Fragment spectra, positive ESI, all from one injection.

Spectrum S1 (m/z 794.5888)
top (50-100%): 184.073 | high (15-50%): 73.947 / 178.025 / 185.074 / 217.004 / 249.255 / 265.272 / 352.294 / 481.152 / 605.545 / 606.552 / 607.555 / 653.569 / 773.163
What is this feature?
Formula only (level 4): ion C42H85NO10P+; adduct uncertain. It comes off at 6.7 min.
Annotated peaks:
178.025 C5H9NO4P+
217.004 C11H6O3P+
249.255 C18H33+
352.294 C18H43NO3P+
605.545 C39H73O4+
606.552 C35H77NO4P+
653.569 C40H77O6+

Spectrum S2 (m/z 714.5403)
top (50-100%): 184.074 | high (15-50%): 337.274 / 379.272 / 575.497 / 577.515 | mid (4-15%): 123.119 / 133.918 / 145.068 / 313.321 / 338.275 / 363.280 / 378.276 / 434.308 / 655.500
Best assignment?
The ion is best explained as C40H77NO7P+. It comes off at 8.2 min.
Annotated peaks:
337.274 C21H37O3+
577.515 C37H69O4+
655.500 C38H72O6P+ loss of C2H5NO

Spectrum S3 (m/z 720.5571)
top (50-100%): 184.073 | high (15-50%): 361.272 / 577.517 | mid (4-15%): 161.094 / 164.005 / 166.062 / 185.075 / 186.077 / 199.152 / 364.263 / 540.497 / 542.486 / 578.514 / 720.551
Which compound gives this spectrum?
PC 31:0, C39H78NO8P, [M+H]+; phosphatidylcholine by its class-specific fragments. It comes off at 7.6 min.
Annotated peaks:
166.062 C5H13NO3P+
361.272 C23H37O3+
540.497 C33H66NO4+
577.517 C37H69O4+
578.514 C36H68NO4+
720.551 C39H79NO8P+ precursor

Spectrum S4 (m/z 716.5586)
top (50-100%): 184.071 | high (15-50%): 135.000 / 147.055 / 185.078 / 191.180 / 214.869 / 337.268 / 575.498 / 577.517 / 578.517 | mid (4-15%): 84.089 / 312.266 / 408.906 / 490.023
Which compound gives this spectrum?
Lipid: PC O-32:2 (C40H78NO7P, [M+H]+). It comes off at 7.2 min.
Annotated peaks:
191.180 C14H23+
312.266 C22H34N+
575.498 C37H67O4+
577.517 C37H69O4+

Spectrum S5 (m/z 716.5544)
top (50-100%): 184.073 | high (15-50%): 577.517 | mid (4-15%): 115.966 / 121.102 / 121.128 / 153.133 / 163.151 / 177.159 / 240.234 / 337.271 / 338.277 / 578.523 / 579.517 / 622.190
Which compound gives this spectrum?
[M+H]+ of PC O-32:2, C40H78NO7P (rule-based lipid annotation). It comes off at 7.9 min.
Annotated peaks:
121.102 C9H13+
337.271 C21H37O3+
577.517 C37H69O4+

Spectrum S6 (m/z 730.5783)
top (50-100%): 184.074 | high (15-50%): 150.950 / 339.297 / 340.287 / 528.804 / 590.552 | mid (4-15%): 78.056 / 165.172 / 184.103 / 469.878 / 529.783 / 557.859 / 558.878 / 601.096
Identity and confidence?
Formula only (level 4): ion C41H81NO7P+; adduct uncertain. It comes off at 6.1 min.
Annotated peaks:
78.056 C2H8NO2+

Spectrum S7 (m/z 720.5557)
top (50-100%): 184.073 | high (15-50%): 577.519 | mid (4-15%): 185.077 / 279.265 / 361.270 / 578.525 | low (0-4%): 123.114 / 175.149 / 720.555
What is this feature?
[M+H]+ of PC 31:0, C39H78NO8P (rule-based lipid annotation). Sum composition; the individual chains are not resolved. It comes off at 8.8 min.
Annotated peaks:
279.265 C19H35O+
361.270 C23H37O3+
577.519 C37H69O4+
578.525 C33H73NO4P+
720.555 C39H79NO8P+ precursor

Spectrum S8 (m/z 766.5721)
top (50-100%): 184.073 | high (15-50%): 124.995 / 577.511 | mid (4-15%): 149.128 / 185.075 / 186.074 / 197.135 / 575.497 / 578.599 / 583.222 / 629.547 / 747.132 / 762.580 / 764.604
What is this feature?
Level 3: PC O-36:5 | C44H80NO7P | [M+H]+. It comes off at 7.0 min.
Annotated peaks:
629.547 C41H73O4+

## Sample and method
Instrument: maXis
Sample metadata: run type: blank
Study: 3D WinCF Tubes
